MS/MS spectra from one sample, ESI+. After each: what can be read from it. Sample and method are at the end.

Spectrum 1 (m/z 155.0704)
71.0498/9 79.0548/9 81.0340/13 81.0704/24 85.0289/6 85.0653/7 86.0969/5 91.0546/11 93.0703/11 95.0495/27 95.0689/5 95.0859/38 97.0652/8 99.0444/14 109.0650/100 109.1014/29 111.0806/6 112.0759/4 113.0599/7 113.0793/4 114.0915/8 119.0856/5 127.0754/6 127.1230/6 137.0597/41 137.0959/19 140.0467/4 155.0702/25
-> Composition C8H11O3+; not identified further. Eluted at 513 s.
Assigned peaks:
155.0702 precursor
137.0597 C8H9O2+ loss of H2O
127.0754 C7H11O2+ loss of CO
113.0599 C6H9O2+ loss of C2H2O
111.0806 C7H11O+ loss of CO2
109.0650 C7H9O+ loss of CH2O2
99.0444 C5H7O2+ loss of C3H4O
97.0652 C6H9O+ loss of C2H2O2
95.0495 C6H7O+ loss of C2H4O2
93.0703 C7H9+ loss of CH2O3
91.0546 C7H7+ loss of CH2O2 + H2O
85.0653 C5H9O+ loss of C3H2O2
85.0289 C4H5O2+ loss of C4H6O
81.0704 C6H9+ loss of C2H2O3
81.0340 C5H5O+ loss of C3H6O2
79.0548 C6H7+ loss of C2H4O3
71.0498 C4H7O+ loss of C4H4O2

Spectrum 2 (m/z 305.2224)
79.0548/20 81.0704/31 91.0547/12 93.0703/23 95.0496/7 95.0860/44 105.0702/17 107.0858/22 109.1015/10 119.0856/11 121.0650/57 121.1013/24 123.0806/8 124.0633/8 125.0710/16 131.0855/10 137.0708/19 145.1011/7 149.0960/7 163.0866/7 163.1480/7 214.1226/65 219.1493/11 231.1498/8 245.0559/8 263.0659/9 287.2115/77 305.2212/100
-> Best ion formula, uncertain: C18H29N2O2+. Eluted at 524 s.
Assigned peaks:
305.2212 precursor
287.2115 C18H27N2O+ loss of H2O
231.1498 C14H19N2O+ loss of C4H10O
219.1493 C13H19N2O+ loss of C5H10O
163.1480 C12H19+
163.0866 C9H11N2O+
149.0960 C10H13O+
145.1011 C11H13+
137.0708 C7H9N2O+
131.0855 C10H11+
125.0710 C6H9N2O+
124.0633 C6H8N2O+•
123.0806 C8H11O+
121.1013 C9H13+
121.0650 C8H9O+
119.0856 C9H11+
109.1015 C8H13+
107.0858 C8H11+
105.0702 C8H9+
95.0860 C7H11+
95.0496 C6H7O+
93.0703 C7H9+
91.0547 C7H7+
81.0704 C6H9+
79.0548 C6H7+
Candidates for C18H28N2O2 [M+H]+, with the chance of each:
CC12CC(=O)C3C(CCC4CC(O)CCC43C)C1CC(N)=N2 0.43
other 0.57

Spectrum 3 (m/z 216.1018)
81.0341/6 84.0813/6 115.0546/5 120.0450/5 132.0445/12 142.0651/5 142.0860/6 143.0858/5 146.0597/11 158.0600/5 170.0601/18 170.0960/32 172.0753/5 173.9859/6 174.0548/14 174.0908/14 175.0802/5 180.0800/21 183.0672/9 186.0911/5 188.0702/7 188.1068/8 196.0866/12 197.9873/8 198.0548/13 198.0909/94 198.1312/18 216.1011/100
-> Likely formula C13H13NO2 ([M+H]+, ion C13H14NO2+). Eluted at 515 s.
Assigned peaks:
216.1011 precursor
198.0909 C13H12NO+ loss of H2O
188.1068 C12H14NO+ loss of CO
188.0702 C11H10NO2+ loss of C2H4
186.0911 C12H12NO+ loss of CH2O
180.0800 C13H10N+ loss of 2 H2O
174.0908 C11H12NO+ loss of C2H2O
174.0548 C10H8NO2+ loss of C3H6
172.0753 C11H10NO+ loss of C2H4O
170.0960 C12H12N+ loss of CH2O2
170.0601 C11H8NO+ loss of C2H6O
158.0600 C10H8NO+ loss of C3H6O
146.0597 C9H8NO+ loss of C4H6O
143.0858 C11H11+ loss of C2H3NO2
142.0651 C10H8N+ loss of C3H6O2
132.0445 C8H6NO+ loss of C5H8O
120.0450 C7H6NO+ loss of C6H8O
115.0546 C9H7+
84.0813 C5H10N+
81.0341 C5H5O+

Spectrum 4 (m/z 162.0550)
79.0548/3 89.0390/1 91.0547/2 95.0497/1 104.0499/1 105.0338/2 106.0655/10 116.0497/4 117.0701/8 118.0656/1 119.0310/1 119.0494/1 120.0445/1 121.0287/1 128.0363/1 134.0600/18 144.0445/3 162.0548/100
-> Composition C9H8NO2+; not identified further. Eluted at 487 s.
Assigned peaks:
162.0548 precursor
144.0445 C9H6NO+ loss of H2O
134.0600 C8H8NO+ loss of CO
120.0445 C7H6NO+ loss of C2H2O
116.0497 C8H6N+ loss of CH2O2
106.0655 C7H8N+ loss of C2O2
105.0338 C7H5O+ loss of C2H3NO
104.0499 C7H6N+ loss of C2H2O2
95.0497 C6H7O+ loss of C3HNO
91.0547 C7H7+ loss of C2HNO2
89.0390 C7H5+ loss of C2H3NO2
79.0548 C6H7+ loss of C3HNO2
Candidates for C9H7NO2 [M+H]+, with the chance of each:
1-Methylisatin, CN1C(=O)C(=O)c2ccccc21 0.41
Cn1c2occc2c2ccoc21 0.03
other 0.56

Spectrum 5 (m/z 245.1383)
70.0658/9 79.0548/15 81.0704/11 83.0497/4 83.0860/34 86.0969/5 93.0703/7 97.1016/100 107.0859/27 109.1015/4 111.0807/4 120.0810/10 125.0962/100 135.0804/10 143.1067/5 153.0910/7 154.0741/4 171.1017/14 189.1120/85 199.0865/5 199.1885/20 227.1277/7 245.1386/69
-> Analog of Diethyl 2-methyl-3-oxosuccinate (CCOC(=O)C(=O)C(C)C(=O)OCC); mass difference +42.0470, +C3H6. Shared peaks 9, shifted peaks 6. Formula C12H20O5, [M+H]+. The link is tentative. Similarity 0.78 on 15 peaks. Eluted at 530 s.
Assigned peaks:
245.1386 precursor
189.1120 C9H17O4+ loss of C3H4O
171.1017 C9H15O3+ loss of C3H6O2
153.0910 C9H13O2+ loss of C3H8O3
135.0804 C9H11O+
125.0962 C8H13O+
111.0807 C7H11O+
109.1015 C8H13+
107.0859 C8H11+
97.1016 C7H13+
93.0703 C7H9+
83.0860 C6H11+
81.0704 C6H9+
79.0548 C6H7+

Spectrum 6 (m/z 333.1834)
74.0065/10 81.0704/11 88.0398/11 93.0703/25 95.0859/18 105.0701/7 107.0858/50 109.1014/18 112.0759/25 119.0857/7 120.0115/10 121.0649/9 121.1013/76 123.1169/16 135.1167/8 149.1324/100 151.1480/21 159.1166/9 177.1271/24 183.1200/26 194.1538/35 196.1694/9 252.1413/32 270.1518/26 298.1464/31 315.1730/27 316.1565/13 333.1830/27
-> Likely formula C15H28N2O4S ([M+H]+, ion C15H29N2O4S+). Class: Carboxylic acids and derivatives. Eluted at 504 s.
Assigned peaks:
333.1830 precursor
315.1730 C15H27N2O3S+ loss of H2O
298.1464 C15H24NO3S+ loss of H2O + NH3
270.1518 C14H24NO2S+ loss of CH5NO2
252.1413 C14H22NOS+ loss of CH7NO3
196.1694 C12H22NO+
194.1538 C12H20NO+
183.1200 C11H19S+
177.1271 C12H17O+
159.1166 C12H15+
151.1480 C11H19+
149.1324 C11H17+
135.1167 C10H15+
123.1169 C9H15+
121.1013 C9H13+
121.0649 C8H9O+
120.0115 C3H6NO2S+
119.0857 C9H11+
112.0759 C6H10NO+
109.1014 C8H13+
107.0858 C8H11+
105.0701 C8H9+
95.0859 C7H11+
93.0703 C7H9+
88.0398 C3H6NO2+
81.0704 C6H9+
74.0065 C2H4NS+

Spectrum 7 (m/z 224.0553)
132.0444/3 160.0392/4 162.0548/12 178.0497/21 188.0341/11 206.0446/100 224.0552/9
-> Likely formula C10H9NO5 ([M+H]+, ion C10H10NO5+). Eluted at 508 s.
Assigned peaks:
224.0552 precursor
206.0446 C10H8NO4+ loss of H2O
188.0341 C10H6NO3+ loss of 2 H2O
178.0497 C9H8NO3+ loss of CH2O2
162.0548 C9H8NO2+ loss of CH2O3

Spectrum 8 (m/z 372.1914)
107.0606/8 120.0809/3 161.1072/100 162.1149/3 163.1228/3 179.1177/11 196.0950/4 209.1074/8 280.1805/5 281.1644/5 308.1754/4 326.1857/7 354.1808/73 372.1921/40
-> Likely formula C20H25N3O4 ([M+H]+, ion C20H26N3O4+). Class: Carboxylic acids and derivatives. Eluted at 495 s.
Assigned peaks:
372.1921 precursor
354.1808 C20H24N3O3+ loss of H2O
326.1857 C19H24N3O2+ loss of CH2O2
308.1754 C19H22N3O+ loss of CH2O2 + H2O
281.1644 C18H21N2O+ loss of C2H5NO3
280.1805 C18H22N3+ loss of C2H4O4
209.1074 C14H13N2+
179.1177 C10H15N2O+
161.1072 C10H13N2+
107.0606 C6H7N2+

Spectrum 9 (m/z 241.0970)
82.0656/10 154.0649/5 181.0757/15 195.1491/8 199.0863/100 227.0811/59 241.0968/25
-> Likely formula C14H12N2O2 ([M+H]+, ion C14H13N2O2+). Eluted at 528 s.
Assigned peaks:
241.0968 precursor
227.0811 C13H11N2O2+ loss of CH2
199.0863 C12H11N2O+ loss of C2H2O
181.0757 C12H9N2+ loss of C2H4O2
154.0649 C11H8N+ loss of C3H5NO2
82.0656 C5H8N+
Candidates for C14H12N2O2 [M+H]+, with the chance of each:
COC(=O)c1cc2c([nH]c3ccccc32)c(C)n1 0.16
other 0.84

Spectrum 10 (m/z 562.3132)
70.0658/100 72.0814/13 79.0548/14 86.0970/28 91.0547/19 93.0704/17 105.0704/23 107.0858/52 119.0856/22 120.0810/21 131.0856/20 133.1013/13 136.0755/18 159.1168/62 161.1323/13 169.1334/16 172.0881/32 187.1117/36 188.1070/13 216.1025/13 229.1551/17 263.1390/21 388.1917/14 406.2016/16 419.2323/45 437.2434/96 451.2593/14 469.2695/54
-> Likely formula C29H43N3O8 ([M+H]+, ion C29H44N3O8+). Eluted at 497 s.
Assigned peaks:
469.2695 C27H37N2O5+ loss of C2H7NO3
451.2593 C27H35N2O4+
437.2434 C26H33N2O4+
419.2323 C26H31N2O3+
263.1390 C14H19N2O3+
229.1551 C11H21N2O3+
216.1025 C13H14NO2+
188.1070 C12H14NO+
187.1117 C13H15O+
172.0881 C12H12O+•
169.1334 C9H17N2O+
161.1323 C12H17+
159.1168 C12H15+
136.0755 C8H10NO+
133.1013 C10H13+
131.0856 C10H11+
120.0810 C8H10N+
119.0856 C9H11+
107.0858 C8H11+
105.0704 C8H9+
93.0704 C7H9+
91.0547 C7H7+
86.0970 C5H12N+
79.0548 C6H7+
72.0814 C4H10N+
70.0658 C4H8N+

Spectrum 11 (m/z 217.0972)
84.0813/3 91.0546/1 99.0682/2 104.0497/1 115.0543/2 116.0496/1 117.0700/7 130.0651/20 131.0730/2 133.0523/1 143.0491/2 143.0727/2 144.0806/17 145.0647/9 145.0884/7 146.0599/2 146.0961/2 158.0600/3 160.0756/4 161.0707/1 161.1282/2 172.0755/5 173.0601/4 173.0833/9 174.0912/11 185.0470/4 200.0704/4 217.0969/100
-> Composition C12H13N2O2+; not identified further. Eluted at 492 s.
Assigned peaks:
217.0969 precursor
200.0704 C12H10NO2+ loss of NH3
185.0470 C11H7NO2+•
174.0912 C11H12NO+ loss of HNCO
173.0833 C11H11NO+•
173.0601 C11H9O2+ loss of CH4N2
172.0755 C11H10NO+ loss of CH3NO
161.0707 C9H9N2O+ loss of C3H4O
160.0756 C10H10NO+ loss of C2H3NO
158.0600 C10H8NO+ loss of C2H5NO
146.0961 C10H12N+ loss of C2HNO2
146.0599 C9H8NO+ loss of C3H5NO
145.0884 C10H11N+•
145.0647 C10H9O+ loss of C2H4N2O
144.0806 C10H10N+ loss of C2H3NO2
143.0727 C10H9N+•
143.0491 C10H7O+ loss of C2H6N2O
130.0651 C9H8N+ loss of C3H5NO2
117.0700 C9H9+
116.0496 C8H6N+
115.0543 C9H7+
104.0497 C7H6N+
91.0546 C7H7+

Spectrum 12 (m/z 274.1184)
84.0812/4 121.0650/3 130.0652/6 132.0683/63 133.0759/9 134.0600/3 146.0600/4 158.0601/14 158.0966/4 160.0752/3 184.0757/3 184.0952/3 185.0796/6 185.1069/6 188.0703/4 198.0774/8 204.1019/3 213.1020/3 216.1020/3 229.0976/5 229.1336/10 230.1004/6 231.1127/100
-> Likely formula C14H15N3O3 ([M+H]+, ion C14H16N3O3+). Eluted at 496 s.
Assigned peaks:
231.1127 C13H15N2O2+ loss of HNCO
229.0976 C13H13N2O2+ loss of CH3NO
185.1069 C12H13N2+ loss of C2H3NO3
158.0966 C11H12N+
158.0601 C10H8NO+
133.0759 C8H9N2+
132.0683 C8H8N2+•
130.0652 C9H8N+

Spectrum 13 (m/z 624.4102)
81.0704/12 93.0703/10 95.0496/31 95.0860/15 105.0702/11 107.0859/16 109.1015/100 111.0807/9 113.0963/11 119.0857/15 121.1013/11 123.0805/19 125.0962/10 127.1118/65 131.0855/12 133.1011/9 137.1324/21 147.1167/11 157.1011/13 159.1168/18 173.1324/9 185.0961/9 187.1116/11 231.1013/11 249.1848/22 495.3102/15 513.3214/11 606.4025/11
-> Composition C34H58NO9+; not identified further. Eluted at 523 s.
Assigned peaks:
606.4025 C34H56NO8+ loss of H2O
513.3214 C31H45O6+
495.3102 C31H43O5+
249.1848 C16H25O2+
231.1013 C14H15O3+
187.1116 C13H15O+
185.0961 C13H13O+
173.1324 C13H17+
159.1168 C12H15+
157.1011 C12H13+
147.1167 C11H15+
137.1324 C10H17+
133.1011 C10H13+
131.0855 C10H11+
127.1118 C8H15O+
125.0962 C8H13O+
123.0805 C8H11O+
121.1013 C9H13+
119.0857 C9H11+
113.0963 C7H13O+
111.0807 C7H11O+
109.1015 C8H13+
107.0859 C8H11+
105.0702 C8H9+
95.0860 C7H11+
95.0496 C6H7O+
93.0703 C7H9+
81.0704 C6H9+

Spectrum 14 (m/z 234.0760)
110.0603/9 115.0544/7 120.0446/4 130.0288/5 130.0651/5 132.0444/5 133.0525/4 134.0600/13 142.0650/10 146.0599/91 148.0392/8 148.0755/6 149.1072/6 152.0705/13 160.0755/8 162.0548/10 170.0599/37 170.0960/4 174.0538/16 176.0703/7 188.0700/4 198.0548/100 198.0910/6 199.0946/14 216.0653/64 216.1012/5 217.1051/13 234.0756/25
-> Composition C12H12NO4+; not identified further. Eluted at 517 s.
Assigned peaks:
234.0756 precursor
216.0653 C12H10NO3+ loss of H2O
198.0548 C12H8NO2+ loss of 2 H2O
176.0703 C10H10NO2+ loss of C2H2O2
170.0599 C11H8NO+ loss of CH2O2 + H2O
162.0548 C9H8NO2+ loss of C3H4O2
160.0755 C10H10NO+ loss of C2H2O3
152.0705 C8H10NO2+ loss of C4H2O2
148.0755 C9H10NO+ loss of C3H2O3
148.0392 C8H6NO2+ loss of C4H6O2
146.0599 C9H8NO+ loss of C3H4O3
142.0650 C10H8N+ loss of C2H4O4
134.0600 C8H8NO+
132.0444 C8H6NO+
130.0651 C9H8N+
120.0446 C7H6NO+
115.0544 C9H7+
110.0603 C6H8NO+

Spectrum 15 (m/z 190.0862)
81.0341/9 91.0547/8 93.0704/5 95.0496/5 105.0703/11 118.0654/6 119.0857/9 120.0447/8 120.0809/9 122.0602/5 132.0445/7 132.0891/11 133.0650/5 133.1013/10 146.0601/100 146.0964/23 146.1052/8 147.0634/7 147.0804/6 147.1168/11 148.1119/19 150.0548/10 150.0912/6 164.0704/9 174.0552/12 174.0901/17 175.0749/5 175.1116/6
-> Composition C11H12NO2+; not identified further. Eluted at 517 s.
Assigned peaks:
174.0552 C10H8NO2+ loss of CH4
164.0704 C9H10NO2+ loss of C2H2
150.0548 C8H8NO2+ loss of C3H4
147.0804 C10H11O+ loss of HNCO
146.0964 C10H12N+ loss of CO2
146.0601 C9H8NO+ loss of C2H4O
133.0650 C9H9O+ loss of C2H3NO
132.0445 C8H6NO+ loss of C3H6O
122.0602 C7H8NO+ loss of C4H4O
120.0809 C8H10N+ loss of C3H2O2
120.0447 C7H6NO+ loss of C4H6O
119.0857 C9H11+ loss of C2HNO2
118.0654 C8H8N+ loss of C3H4O2
105.0703 C8H9+ loss of C3H3NO2
95.0496 C6H7O+ loss of C5H5NO
93.0704 C7H9+ loss of C4H3NO2
91.0547 C7H7+ loss of C4H5NO2
81.0341 C5H5O+

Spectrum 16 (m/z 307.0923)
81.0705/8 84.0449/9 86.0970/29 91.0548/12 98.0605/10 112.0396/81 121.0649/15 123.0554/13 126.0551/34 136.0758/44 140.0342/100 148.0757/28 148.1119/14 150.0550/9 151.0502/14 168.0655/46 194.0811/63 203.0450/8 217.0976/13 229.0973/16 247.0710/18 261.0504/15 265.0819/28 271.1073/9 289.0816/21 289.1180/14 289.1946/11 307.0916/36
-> Likely formula C14H14N2O6 ([M+H]+, ion C14H15N2O6+). Eluted at 500 s.
Assigned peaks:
307.0916 precursor
289.0816 C14H13N2O5+ loss of H2O
265.0819 C12H13N2O5+ loss of C2H2O
261.0504 C12H9N2O5+ loss of C2H6O
247.0710 C12H11N2O4+ loss of C2H4O2
229.0973 C13H13N2O2+ loss of CH2O4
217.0976 C12H13N2O2+ loss of C2H2O4
203.0450 C10H7N2O3+
194.0811 C10H12NO3+
168.0655 C8H10NO3+
151.0502 C7H7N2O2+
150.0550 C8H8NO2+
148.0757 C9H10NO+
140.0342 C6H6NO3+
136.0758 C8H10NO+
126.0551 C6H8NO2+
123.0554 C6H7N2O+
121.0649 C8H9O+
112.0396 C5H6NO2+
98.0605 C5H8NO+
91.0548 C7H7+
84.0449 C4H6NO+
81.0705 C6H9+

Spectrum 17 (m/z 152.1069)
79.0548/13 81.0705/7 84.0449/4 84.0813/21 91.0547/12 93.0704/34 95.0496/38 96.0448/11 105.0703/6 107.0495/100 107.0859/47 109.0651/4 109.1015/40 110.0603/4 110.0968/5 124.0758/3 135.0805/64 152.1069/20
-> Composition C9H14NO+; not identified further. Eluted at 499 s.
Assigned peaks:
152.1069 precursor
135.0805 C9H11O+ loss of NH3
110.0968 C7H12N+ loss of C2H2O
110.0603 C6H8NO+ loss of C3H6
109.1015 C8H13+ loss of HNCO
109.0651 C7H9O+ loss of C2H5N
107.0859 C8H11+ loss of CH3NO
107.0495 C7H7O+ loss of C2H7N
105.0703 C8H9+ loss of CH5NO
96.0448 C5H6NO+ loss of C4H8
95.0496 C6H7O+ loss of C3H7N
93.0704 C7H9+ loss of C2H5NO
91.0547 C7H7+ loss of C2H7NO
84.0813 C5H10N+ loss of C4H4O
84.0449 C4H6NO+ loss of C5H8
81.0705 C6H9+ loss of C3H5NO
79.0548 C6H7+ loss of C3H7NO

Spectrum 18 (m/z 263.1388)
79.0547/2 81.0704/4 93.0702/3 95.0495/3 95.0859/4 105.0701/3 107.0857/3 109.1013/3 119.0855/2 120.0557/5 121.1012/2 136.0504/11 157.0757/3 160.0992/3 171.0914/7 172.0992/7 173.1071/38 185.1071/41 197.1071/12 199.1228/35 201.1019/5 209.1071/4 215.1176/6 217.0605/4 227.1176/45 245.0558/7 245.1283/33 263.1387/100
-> Composition C14H19N2O3+; not identified further. Eluted at 527 s.
Assigned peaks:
263.1387 precursor
245.1283 C14H17N2O2+ loss of H2O
227.1176 C14H15N2O+ loss of 2 H2O
215.1176 C13H15N2O+ loss of CH4O2
209.1071 C14H13N2+ loss of 3 H2O
201.1019 C12H13N2O+ loss of C2H6O2
199.1228 C13H15N2+ loss of CH2O2 + H2O
197.1071 C13H13N2+ loss of CH6O3
185.1071 C12H13N2+ loss of C2H6O3
173.1071 C11H13N2+ loss of C3H6O3
172.0992 C11H12N2+•
171.0914 C11H11N2+ loss of C3H8O3
157.0757 C10H9N2+
121.1012 C9H13+
119.0855 C9H11+
109.1013 C8H13+
107.0857 C8H11+
105.0701 C8H9+
95.0859 C7H11+
95.0495 C6H7O+
93.0702 C7H9+
81.0704 C6H9+
79.0547 C6H7+

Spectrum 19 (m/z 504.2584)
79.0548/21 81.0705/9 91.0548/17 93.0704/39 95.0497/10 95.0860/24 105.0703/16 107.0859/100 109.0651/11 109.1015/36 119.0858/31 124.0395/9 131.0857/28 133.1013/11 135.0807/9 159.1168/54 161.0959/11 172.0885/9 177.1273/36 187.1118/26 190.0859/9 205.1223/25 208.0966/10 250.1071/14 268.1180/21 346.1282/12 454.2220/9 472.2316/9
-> Likely formula C27H37NO8 ([M+H]+, ion C27H38NO8+). Eluted at 529 s.
Assigned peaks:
454.2220 C26H32NO6+ loss of CH6O2
346.1282 C18H20NO6+
268.1180 C13H18NO5+
250.1071 C13H16NO4+
208.0966 C11H14NO3+
205.1223 C13H17O2+
190.0859 C11H12NO2+
187.1118 C13H15O+
177.1273 C12H17O+
161.0959 C11H13O+
159.1168 C12H15+
135.0807 C9H11O+
133.1013 C10H13+
131.0857 C10H11+
124.0395 C6H6NO2+
119.0858 C9H11+
109.1015 C8H13+
109.0651 C7H9O+
107.0859 C8H11+
105.0703 C8H9+
95.0860 C7H11+
95.0497 C6H7O+
93.0704 C7H9+
91.0548 C7H7+
81.0705 C6H9+
79.0548 C6H7+
Candidates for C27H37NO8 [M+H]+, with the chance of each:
COC1CCC=C(C)C(=O)NC2=CC(=O)C(O)=C(C2=O)C2OC(C(C)C=C(C)C1O)C(OC)CC2C 0.29
other 0.71

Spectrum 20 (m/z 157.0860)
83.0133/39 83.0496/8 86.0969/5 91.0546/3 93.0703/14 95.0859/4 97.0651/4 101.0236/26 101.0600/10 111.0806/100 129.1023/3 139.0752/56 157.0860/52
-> Composition C8H13O3+; not identified further. Eluted at 508 s.
Assigned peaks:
157.0860 precursor
139.0752 C8H11O2+ loss of H2O
111.0806 C7H11O+ loss of CH2O2
101.0600 C5H9O2+ loss of C3H4O
101.0236 C4H5O3+ loss of C4H8
95.0859 C7H11+ loss of CH2O3
93.0703 C7H9+ loss of CH2O2 + H2O
83.0496 C5H7O+ loss of C3H6O2
83.0133 C4H3O2+ loss of C4H10O

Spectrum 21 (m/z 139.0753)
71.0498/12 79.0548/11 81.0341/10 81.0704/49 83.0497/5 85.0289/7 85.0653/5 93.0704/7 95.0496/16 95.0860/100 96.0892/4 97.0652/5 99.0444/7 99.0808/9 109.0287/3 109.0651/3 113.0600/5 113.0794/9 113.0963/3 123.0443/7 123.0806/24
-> Composition C8H11O2+; not identified further. Eluted at 509 s.
Assigned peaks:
123.0443 C7H7O2+ loss of CH4
113.0600 C6H9O2+ loss of C2H2
99.0444 C5H7O2+ loss of C3H4
97.0652 C6H9O+ loss of C2H2O
95.0860 C7H11+ loss of CO2
95.0496 C6H7O+ loss of C2H4O
93.0704 C7H9+ loss of CH2O2
85.0653 C5H9O+ loss of C3H2O
85.0289 C4H5O2+ loss of C4H6
83.0497 C5H7O+ loss of C3H4O
81.0704 C6H9+ loss of C2H2O2
81.0341 C5H5O+ loss of C3H6O
79.0548 C6H7+ loss of C2H4O2
71.0498 C4H7O+ loss of C4H4O

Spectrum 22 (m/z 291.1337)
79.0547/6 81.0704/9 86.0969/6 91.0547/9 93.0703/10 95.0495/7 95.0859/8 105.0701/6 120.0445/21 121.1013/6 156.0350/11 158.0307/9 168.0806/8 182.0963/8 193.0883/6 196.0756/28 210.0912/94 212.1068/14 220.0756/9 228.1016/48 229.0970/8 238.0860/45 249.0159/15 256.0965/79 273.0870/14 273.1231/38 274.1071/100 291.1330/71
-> Composition C15H19N2O4+; not identified further. Eluted at 528 s.
Assigned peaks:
291.1330 precursor
274.1071 C15H16NO4+ loss of NH3
273.1231 C15H17N2O3+ loss of H2O
256.0965 C15H14NO3+ loss of H2O + NH3
238.0860 C15H12NO2+ loss of 2 H2O + NH3
229.0970 C13H13N2O2+ loss of C2H6O2
228.1016 C14H14NO2+ loss of CH5NO2
220.0756 C15H10NO+ loss of H9NO3
212.1068 C14H14NO+ loss of CH5NO3
210.0912 C14H12NO+ loss of CH7NO3
196.0756 C13H10NO+ loss of C2H9NO3
182.0963 C13H12N+
168.0806 C12H10N+
121.1013 C9H13+
120.0445 C7H6NO+
105.0701 C8H9+
95.0859 C7H11+
95.0495 C6H7O+
93.0703 C7H9+
91.0547 C7H7+
86.0969 C5H12N+
81.0704 C6H9+
79.0547 C6H7+

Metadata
Organism listed for the study: Streptomyces
MS platform: Q Exactive
Sample metadata: genotype: wild type; medium: MYM; extract: methanol
Title: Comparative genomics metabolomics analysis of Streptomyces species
